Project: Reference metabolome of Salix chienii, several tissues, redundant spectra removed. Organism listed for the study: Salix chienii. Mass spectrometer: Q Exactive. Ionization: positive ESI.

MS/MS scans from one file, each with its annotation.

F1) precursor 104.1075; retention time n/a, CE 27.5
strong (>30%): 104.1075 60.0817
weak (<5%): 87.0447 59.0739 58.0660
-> [M]+ of C5H14NO: Choline, C[N+](C)(C)CCO. Likely class: Organonitrogen compounds.
Possible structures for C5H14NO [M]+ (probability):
Choline, C[N+](C)(C)CCO (93%)
something else (7%)
Assigned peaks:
m/z 58.0660 C3H8N+ dimethyliminium
m/z 60.0817 C3H10N+ protonated trimethylamine
m/z 104.1075 C5H14NO+ precursor

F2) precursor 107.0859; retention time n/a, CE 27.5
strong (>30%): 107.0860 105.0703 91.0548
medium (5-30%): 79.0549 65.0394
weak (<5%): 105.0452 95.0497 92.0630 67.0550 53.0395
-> Ion formula C8H11+; adduct and structure open.
Possible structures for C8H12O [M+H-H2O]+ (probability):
2,5-dimethylcyclohexa-2,4-dien-1-ol, CC1=CC=C(C)C(O)C1 (7%)
1,5-dimethylcyclohexa-2,4-dien-1-ol, CC1=CC=CC(C)(O)C1 (6%)
1,4-dimethylcyclohexa-2,4-dien-1-ol, CC1=CCC(C)(O)C=C1 (5%)
something else (82%)
Assigned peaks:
m/z 53.0395 C4H5+
m/z 65.0394 C5H5+
m/z 79.0549 C6H7+
m/z 91.0548 C7H7+
m/z 107.0860 C8H11+ precursor

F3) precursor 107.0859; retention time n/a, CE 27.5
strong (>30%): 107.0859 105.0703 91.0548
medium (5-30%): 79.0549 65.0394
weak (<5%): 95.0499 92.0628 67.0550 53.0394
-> Ion formula C8H11+; adduct and structure open.
Possible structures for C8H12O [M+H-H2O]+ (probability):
2,5-dimethylcyclohexa-2,4-dien-1-ol, CC1=CC=C(C)C(O)C1 (7%)
1,5-dimethylcyclohexa-2,4-dien-1-ol, CC1=CC=CC(C)(O)C1 (6%)
1,4-dimethylcyclohexa-2,4-dien-1-ol, CC1=CCC(C)(O)C=C1 (5%)
something else (82%)
Assigned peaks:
m/z 65.0394 C5H5+
m/z 79.0549 C6H7+
m/z 91.0548 C7H7+
m/z 107.0859 C8H11+ precursor

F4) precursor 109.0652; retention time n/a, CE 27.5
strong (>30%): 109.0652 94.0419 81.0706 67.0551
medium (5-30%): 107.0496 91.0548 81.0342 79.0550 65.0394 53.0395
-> Likely formula C7H8O ([M+H]+, ion C7H9O+).
Assigned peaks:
m/z 53.0395 C4H5+
m/z 65.0394 C5H5+
m/z 67.0551 C5H7+
m/z 79.0550 C6H7+
m/z 81.0342 C5H5O+
m/z 81.0706 C6H9+
m/z 91.0548 C7H7+
m/z 94.0419 C6H6O+•
m/z 109.0652 C7H9O+ precursor

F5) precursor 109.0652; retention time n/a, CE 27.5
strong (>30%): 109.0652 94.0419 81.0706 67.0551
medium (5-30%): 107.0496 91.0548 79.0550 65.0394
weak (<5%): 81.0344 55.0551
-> Likely formula C7H8O ([M+H]+, ion C7H9O+).
Assigned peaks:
m/z 55.0551 C4H7+
m/z 65.0394 C5H5+
m/z 67.0551 C5H7+
m/z 79.0550 C6H7+
m/z 81.0344 C5H5O+
m/z 81.0706 C6H9+
m/z 91.0548 C7H7+
m/z 94.0419 C6H6O+•
m/z 109.0652 C7H9O+ precursor

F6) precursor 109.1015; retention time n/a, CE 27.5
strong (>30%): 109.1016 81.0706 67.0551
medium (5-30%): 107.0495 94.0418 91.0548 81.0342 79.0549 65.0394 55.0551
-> Ion formula C8H13+; adduct and structure open.
Assigned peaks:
m/z 55.0551 C4H7+
m/z 65.0394 C5H5+
m/z 67.0551 C5H7+
m/z 79.0549 C6H7+
m/z 81.0706 C6H9+
m/z 109.1016 C8H13+ precursor

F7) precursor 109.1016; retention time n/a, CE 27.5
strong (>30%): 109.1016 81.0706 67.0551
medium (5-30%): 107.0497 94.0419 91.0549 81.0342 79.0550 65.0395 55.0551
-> Ion formula C8H13+; adduct and structure open.
Assigned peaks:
m/z 55.0551 C4H7+
m/z 65.0395 C5H5+
m/z 67.0551 C5H7+
m/z 79.0550 C6H7+
m/z 81.0706 C6H9+
m/z 109.1016 C8H13+ precursor

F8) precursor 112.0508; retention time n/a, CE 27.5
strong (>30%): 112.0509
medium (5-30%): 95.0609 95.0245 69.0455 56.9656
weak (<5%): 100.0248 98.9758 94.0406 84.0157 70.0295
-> Likely formula C4H5N3O ([M+H]+, ion C4H6N3O+).
Possible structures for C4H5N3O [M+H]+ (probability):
Cytosine, N=c1ccnc(O)[nH]1 (39%)
Isocytosine, Nc1nc(=O)cc[nH]1 (5%)
Imexon, NC1=NC(=O)N2CC12 (3%)
something else (53%)
Assigned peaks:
m/z 69.0455 C3H5N2+
m/z 70.0295 C3H4NO+
m/z 94.0406 C4H4N3+
m/z 95.0245 C4H3N2O+
m/z 112.0509 C4H6N3O+ precursor

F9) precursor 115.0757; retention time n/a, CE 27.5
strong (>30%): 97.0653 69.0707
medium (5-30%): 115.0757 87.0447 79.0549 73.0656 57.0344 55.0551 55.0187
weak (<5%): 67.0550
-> Likely formula C6H10O2 ([M+H]+, ion C6H11O2+). Likely class: Lactones.
Assigned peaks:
m/z 55.0187 C3H3O+
m/z 55.0551 C4H7+
m/z 57.0344 C3H5O+
m/z 67.0550 C5H7+
m/z 69.0707 C5H9+
m/z 73.0656 C4H9O+
m/z 79.0549 C6H7+
m/z 87.0447 C4H7O2+
m/z 97.0653 C6H9O+
m/z 115.0757 C6H11O2+ precursor

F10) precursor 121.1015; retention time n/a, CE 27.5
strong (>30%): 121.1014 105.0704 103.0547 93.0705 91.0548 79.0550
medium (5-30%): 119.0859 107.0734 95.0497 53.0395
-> Ion formula C9H13+; adduct and structure open.
Possible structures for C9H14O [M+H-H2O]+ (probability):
2-methylocta-3,5,7-trien-2-ol, C=CC=CC=CC(C)(C)O (13%)
nona-3,5,7-trien-2-ol, CC=CC=CC=CC(C)O (9%)
2,6-dimethylhept-5-en-3-yn-2-ol, CC(C)=CC#CC(C)(C)O (4%)
something else (74%)
Assigned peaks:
m/z 53.0395 C4H5+
m/z 79.0550 C6H7+
m/z 91.0548 C7H7+
m/z 93.0705 C7H9+
m/z 105.0704 C8H9+
m/z 121.1014 C9H13+ precursor

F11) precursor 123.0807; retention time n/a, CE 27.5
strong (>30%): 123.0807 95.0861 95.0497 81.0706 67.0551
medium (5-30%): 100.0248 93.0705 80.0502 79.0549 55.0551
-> Ion formula C8H11O+; adduct and structure open.
Assigned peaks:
m/z 55.0551 C4H7+
m/z 67.0551 C5H7+
m/z 79.0549 C6H7+
m/z 81.0706 C6H9+
m/z 93.0705 C7H9+
m/z 95.0497 C6H7O+
m/z 95.0861 C7H11+
m/z 123.0807 C8H11O+ precursor

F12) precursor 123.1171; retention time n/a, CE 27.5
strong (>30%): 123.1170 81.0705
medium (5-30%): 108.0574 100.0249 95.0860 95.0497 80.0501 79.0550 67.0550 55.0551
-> Ion formula C9H15+; adduct and structure open.
Assigned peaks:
m/z 55.0551 C4H7+
m/z 67.0550 C5H7+
m/z 79.0550 C6H7+
m/z 81.0705 C6H9+
m/z 95.0860 C7H11+
m/z 123.1170 C9H15+ precursor
